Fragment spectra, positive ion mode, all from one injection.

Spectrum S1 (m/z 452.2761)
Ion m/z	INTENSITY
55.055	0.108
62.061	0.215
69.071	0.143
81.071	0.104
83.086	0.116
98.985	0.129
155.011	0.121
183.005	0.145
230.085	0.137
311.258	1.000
Composition C21H43NO7P+; not identified further. Elutes at 171 s.

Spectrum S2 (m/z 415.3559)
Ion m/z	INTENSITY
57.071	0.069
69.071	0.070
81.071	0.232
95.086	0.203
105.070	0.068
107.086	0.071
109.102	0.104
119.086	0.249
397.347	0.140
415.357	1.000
Composition C28H47O2+; not identified further. Class: Steroids and steroid derivatives. Elutes at 210 s.

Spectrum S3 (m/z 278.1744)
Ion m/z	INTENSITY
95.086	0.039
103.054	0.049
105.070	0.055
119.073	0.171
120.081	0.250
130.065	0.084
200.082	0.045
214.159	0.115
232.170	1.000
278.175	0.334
Ion C16H24NO3+, likely [M+H]+ of C16H23NO3; structure open. Class: Carboxylic acids and derivatives. Elutes at 150 s.
Structure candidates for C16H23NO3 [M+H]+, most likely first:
  CCCCCC(=O)CNC(Cc1ccccc1)C(=O)O (in silico) 0.18
  other 0.82

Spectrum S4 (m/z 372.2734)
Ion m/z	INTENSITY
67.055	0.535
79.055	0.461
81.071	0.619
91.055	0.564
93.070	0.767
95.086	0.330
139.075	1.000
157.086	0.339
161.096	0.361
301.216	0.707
Composition C20H38NO5+; not identified further. Class: Fatty Acyls. Elutes at 163 s.

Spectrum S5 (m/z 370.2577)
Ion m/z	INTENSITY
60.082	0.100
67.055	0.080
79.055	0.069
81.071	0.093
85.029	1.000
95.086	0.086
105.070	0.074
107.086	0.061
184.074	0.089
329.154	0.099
acylcarnitine; CAR 13:2;O; C20H35NO5; [M+H]+. Elutes at 169 s.

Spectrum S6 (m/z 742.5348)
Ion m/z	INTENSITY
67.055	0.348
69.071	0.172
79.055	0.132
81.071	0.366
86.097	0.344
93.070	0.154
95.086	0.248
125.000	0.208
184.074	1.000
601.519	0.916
Composition C41H77NO8P+; not identified further. Class: Glycerophospholipids. Elutes at 233 s.

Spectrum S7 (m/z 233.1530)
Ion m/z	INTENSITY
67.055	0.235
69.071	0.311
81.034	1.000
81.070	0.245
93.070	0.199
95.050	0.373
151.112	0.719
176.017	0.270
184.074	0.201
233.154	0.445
Composition C15H21O2+; not identified further. May be an in-source fragment. Elutes at 163 s.

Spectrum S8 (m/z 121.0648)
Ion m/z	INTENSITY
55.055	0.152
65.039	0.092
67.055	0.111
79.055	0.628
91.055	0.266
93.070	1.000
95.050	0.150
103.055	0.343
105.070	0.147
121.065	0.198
Composition C8H9O+; not identified further. Class: Benzene and substituted derivatives. Elutes at 11 s.

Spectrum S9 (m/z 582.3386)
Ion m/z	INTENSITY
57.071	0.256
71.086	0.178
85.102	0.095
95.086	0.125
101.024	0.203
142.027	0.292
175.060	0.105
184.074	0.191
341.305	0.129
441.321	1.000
Composition C27H53NO10P+; not identified further. Class: Glycerophospholipids. Elutes at 183 s.

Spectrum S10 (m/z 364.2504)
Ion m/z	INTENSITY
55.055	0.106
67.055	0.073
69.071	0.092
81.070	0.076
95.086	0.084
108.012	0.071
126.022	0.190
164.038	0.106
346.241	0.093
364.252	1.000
Ion C18H38NO4S+, likely [M+H]+ of C18H37NO4S; structure open. Elutes at 176 s.
Structure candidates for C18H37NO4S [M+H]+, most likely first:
  CCCCCCCCCCCCCCC(=O)CNCCS(=O)(=O)O (in silico) 0.19
  other 0.81

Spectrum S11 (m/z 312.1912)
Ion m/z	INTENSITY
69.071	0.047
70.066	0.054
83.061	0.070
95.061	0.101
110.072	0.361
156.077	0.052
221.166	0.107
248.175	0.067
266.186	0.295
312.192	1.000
Ion C15H26N3O4+, likely [M+H]+ of C15H25N3O4; structure open. Class: Carboxylic acids and derivatives. Elutes at 119 s.
Structure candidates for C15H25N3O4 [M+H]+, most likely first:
  CCCCCC1OC(O)CC1n1cnc(CC(N)C(=O)O)c1 0.29
  O=C(CCCCCCCCO)NC(Cc1cnc[nH]1)C(=O)O (in silico) 0.04
  other 0.67

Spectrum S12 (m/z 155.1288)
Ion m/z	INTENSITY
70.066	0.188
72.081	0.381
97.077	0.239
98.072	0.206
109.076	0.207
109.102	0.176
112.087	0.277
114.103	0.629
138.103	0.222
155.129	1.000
Composition C7H15N4+; not identified further. Elutes at 301 s.

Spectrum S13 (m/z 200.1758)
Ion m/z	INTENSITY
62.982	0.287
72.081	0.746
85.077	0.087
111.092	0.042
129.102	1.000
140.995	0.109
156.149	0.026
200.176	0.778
Composition C10H22N3O+; not identified further. Elutes at 16 s.

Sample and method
Species: Mus musculus
Acquired on: Q Exactive Plus
Preparation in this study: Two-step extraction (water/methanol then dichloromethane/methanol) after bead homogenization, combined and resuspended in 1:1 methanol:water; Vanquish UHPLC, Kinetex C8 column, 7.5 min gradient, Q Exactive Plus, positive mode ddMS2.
Material: lung tissue
Latitude and longitude as deposited: 35.19 N, 97.44 W
Method: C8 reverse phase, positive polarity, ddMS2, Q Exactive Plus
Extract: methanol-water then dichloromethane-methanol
Treatment: influenza A virus infection
Health: influenza
Study: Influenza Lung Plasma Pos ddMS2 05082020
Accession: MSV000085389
